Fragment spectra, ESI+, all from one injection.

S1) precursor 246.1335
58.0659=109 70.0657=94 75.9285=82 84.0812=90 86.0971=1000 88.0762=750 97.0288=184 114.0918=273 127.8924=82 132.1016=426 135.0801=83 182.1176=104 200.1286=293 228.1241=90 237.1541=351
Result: Ion C11H20NO5+, likely [M+H]+ of C11H19NO5; structure open. Likely class: Carboxylic acids and derivatives. (p = 0.92). Retention time: 644 s.
Peak formulas, by exact mass: 58.0659 C3H8N+; 70.0657 C4H8N+; 84.0812 C5H10N+; 86.0971 C5H12N+; 88.0762 C4H10NO+; 97.0288 C5H5O2+; 114.0918 C6H12NO+; 132.1016 C6H14NO2+; 135.0801 C9H11O+; 182.1176 C10H16NO2+ loss of CH2O2 + H2O; 200.1286 C10H18NO3+ loss of CH2O2; 228.1241 C11H18NO4+ loss of H2O

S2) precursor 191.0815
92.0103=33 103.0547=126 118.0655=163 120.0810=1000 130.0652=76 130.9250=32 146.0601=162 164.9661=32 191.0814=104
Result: Composition C10H11N2O2+; not identified further. (p = 1.00). Retention time: 668 s.
Peak formulas, by exact mass: 103.0547 C8H7+ loss of C2H4N2O2; 118.0655 C8H8N+ loss of C2H3NO2; 120.0810 C8H10N+ loss of C2HNO2; 130.0652 C9H8N+ loss of CH3NO2; 146.0601 C9H8NO+ loss of CH3NO; 191.0814 precursor

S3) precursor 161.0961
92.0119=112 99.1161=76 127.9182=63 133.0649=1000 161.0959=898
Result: Ion C11H13O+, likely [M+H]+ of C11H12O; structure open. (p = 0.91). Retention time: 875 s.
Peak formulas, by exact mass: 133.0649 C9H9O+ loss of C2H4; 161.0959 precursor

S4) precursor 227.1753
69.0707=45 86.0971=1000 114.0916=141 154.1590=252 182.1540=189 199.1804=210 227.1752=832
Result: Composition C12H23N2O2+; not identified further. Likely class: Carboxylic acids and derivatives. (p = 1.00). Retention time: 879 s.
Peak formulas, by exact mass: 69.0707 C5H9+; 86.0971 C5H12N+; 114.0916 C6H12NO+; 154.1590 C10H20N+ loss of C2H3NO2; 182.1540 C11H20NO+ loss of CH3NO; 199.1804 C11H23N2O+ loss of CO; 227.1752 precursor

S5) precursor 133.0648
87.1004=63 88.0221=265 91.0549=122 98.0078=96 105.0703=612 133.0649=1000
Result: Composition C9H9O+; not identified further. (p = 0.99). Retention time: 994 s.
Peak formulas, by exact mass: 91.0549 C7H7+ loss of C2H2O; 105.0703 C8H9+ loss of CO; 133.0649 precursor

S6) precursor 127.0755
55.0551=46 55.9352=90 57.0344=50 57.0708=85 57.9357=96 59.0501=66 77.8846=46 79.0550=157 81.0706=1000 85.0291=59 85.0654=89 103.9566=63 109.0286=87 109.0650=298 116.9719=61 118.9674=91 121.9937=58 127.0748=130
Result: Ion C7H11O2+, likely [M+H]+ of C7H10O2; structure open. (p = 0.98). Retention time: 1027 s.
Peak formulas, by exact mass: 55.0551 C4H7+ loss of C3H4O2; 57.0344 C3H5O+ loss of C4H6O; 57.0708 C4H9+ loss of C3H2O2; 59.0501 C3H7O+ loss of C4H4O; 79.0550 C6H7+ loss of CH4O2; 81.0706 C6H9+ loss of CH2O2; 85.0291 C4H5O2+ loss of C3H6; 85.0654 C5H9O+ loss of C2H2O; 109.0650 C7H9O+ loss of H2O; 127.0748 precursor
Possible structures for C7H10O2 [M+H]+ (probability): 0.09 1-Cyclohexene-1-carboxylic acid, O=C(O)C1=CCCCC1; 0.04 2,4-dimethyl-2,3-dihydropyran-6-one, CC1=CC(=O)OC(C)C1; 0.87 something else

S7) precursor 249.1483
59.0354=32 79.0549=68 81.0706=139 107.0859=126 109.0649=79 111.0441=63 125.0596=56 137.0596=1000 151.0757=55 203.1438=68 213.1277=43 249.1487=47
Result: Composition C15H21O3+; not identified further. (p = 1.00). Retention time: 1164 s.
Peak formulas, by exact mass: 79.0549 C6H7+; 81.0706 C6H9+; 107.0859 C8H11+; 109.0649 C7H9O+; 111.0441 C6H7O2+; 125.0596 C7H9O2+; 137.0596 C8H9O2+; 151.0757 C9H11O2+ loss of C6H10O; 203.1438 C14H19O+ loss of CH2O2; 213.1277 C15H17O+ loss of 2 H2O; 249.1487 precursor

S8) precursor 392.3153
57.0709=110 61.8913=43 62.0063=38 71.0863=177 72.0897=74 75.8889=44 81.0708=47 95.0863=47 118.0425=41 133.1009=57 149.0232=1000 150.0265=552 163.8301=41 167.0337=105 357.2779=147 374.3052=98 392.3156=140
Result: Composition C24H42NO3+; not identified further. (p = 0.94). Retention time: 1258 s.
Peak formulas, by exact mass: 57.0709 C4H9+; 71.0863 C5H11+; 81.0708 C6H9+; 95.0863 C7H11+; 133.1009 C10H13+; 149.0232 C8H5O3+; 392.3156 precursor

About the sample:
Mass spectrometer: Q Exactive
Study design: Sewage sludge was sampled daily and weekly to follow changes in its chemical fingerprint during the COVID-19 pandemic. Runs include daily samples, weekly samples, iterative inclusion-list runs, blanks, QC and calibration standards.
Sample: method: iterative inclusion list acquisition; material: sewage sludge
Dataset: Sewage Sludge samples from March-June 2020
